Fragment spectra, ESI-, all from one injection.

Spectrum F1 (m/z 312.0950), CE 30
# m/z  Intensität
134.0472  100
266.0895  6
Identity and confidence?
Composition C11H14N5O6-; not identified further. (p = 1.00). RT 120 s.

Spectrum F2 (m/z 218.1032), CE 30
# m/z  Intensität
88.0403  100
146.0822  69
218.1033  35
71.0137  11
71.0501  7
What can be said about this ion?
Neutral formula C9H17NO5 ([M-H]-); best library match pantothenic acid, SMILES CC(C)(CO)C(O)C(=O)NCCC(=O)O. No standard was run, so an isomer is possible. RT 124 s.

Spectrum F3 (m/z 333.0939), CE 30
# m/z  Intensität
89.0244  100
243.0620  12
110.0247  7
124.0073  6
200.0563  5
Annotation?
Ion formula probably C12H17N2O9-. (p = 0.60). RT 124 s.

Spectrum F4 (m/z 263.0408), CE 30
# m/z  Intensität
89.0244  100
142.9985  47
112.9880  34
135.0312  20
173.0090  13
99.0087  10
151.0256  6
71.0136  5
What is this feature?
Composition C9H11O9-; not identified further. (p = 0.96). RT 125 s.
Candidates for C9H12O9 [M-H]-, with the chance of each: 0.07 CC(O)C(=O)OC(O)(CO)C1OC(=O)C(O)=C1O | 0.07 CC(O)C(=O)OC1(CO)OC(=O)C(CO)OC1=O | 0.86 none of these

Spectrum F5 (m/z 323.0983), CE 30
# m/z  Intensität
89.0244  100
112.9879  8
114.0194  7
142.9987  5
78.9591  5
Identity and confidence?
Composition C12H19O10-; not identified further. (p = 0.97). RT 129 s.

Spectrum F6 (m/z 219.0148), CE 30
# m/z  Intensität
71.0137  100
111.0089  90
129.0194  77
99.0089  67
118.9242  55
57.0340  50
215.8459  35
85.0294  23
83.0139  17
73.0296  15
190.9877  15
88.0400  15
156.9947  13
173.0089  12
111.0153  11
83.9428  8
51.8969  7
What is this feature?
Composition C7H7O8-; not identified further. (p = 0.99). RT 209 s.

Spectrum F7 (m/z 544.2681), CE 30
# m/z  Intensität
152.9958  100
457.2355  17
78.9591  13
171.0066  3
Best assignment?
Lipid LPS 20:4 (C26H44NO9P, [M-H]-); chains and positions are not fixed. (p = 0.96). RT 269 s.

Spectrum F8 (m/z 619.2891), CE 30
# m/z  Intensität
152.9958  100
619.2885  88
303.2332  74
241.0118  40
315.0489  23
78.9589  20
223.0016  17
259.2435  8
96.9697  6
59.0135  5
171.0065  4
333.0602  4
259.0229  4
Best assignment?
lysophosphatidylinositol; LPI 20:4; C29H49O12P; [M-H]-. RT 271 s.

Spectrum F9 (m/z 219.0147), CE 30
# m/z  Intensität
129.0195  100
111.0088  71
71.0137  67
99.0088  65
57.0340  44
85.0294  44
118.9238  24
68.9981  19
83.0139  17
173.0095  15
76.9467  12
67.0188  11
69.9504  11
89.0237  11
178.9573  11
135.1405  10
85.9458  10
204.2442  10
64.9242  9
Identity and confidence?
Composition C7H7O8-; not identified further. (p = 0.99). RT 277 s.

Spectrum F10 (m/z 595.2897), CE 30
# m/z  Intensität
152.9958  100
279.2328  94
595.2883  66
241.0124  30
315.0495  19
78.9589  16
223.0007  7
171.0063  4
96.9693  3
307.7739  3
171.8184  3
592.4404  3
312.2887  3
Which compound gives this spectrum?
Fragments are those of a lysophosphatidylinositol. Mass fits LPI 18:2, C27H49O12P, as [M-H]-. RT 279 s.

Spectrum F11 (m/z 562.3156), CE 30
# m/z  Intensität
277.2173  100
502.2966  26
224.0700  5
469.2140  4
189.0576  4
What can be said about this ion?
lysophosphatidylcholine; LPC 18:3; C26H48NO7P; [M+HCOO]-. RT 283 s.

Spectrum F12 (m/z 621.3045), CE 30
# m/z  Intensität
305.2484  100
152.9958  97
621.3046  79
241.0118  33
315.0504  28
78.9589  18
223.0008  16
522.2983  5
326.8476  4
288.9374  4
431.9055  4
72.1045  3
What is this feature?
[M-H]- of LPI 20:3, C29H51O12P (rule-based lipid annotation). Double-bond position and branching are not determined. RT 298 s.

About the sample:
Mass spectrometer: Thermo Q Exactive Orbitrap
Preparation in this study: Heart tissue (15 mg) extracted with 90% isopropanol, dried, reconstituted in acetonitrile/isopropanol/water with Splash Lipidomix standards. C18 reversed-phase UHPLC, Q Exactive Orbitrap, data-dependent MS/MS, positive and negative mode in separate runs.
Run details: method: negative mode; run type: pooled QC; sample source: Heart; chromatography: Reversed phase; Imtakt Cadenza CD-C18 (150 x 2.1mm, 3um); genotype: WT
Title: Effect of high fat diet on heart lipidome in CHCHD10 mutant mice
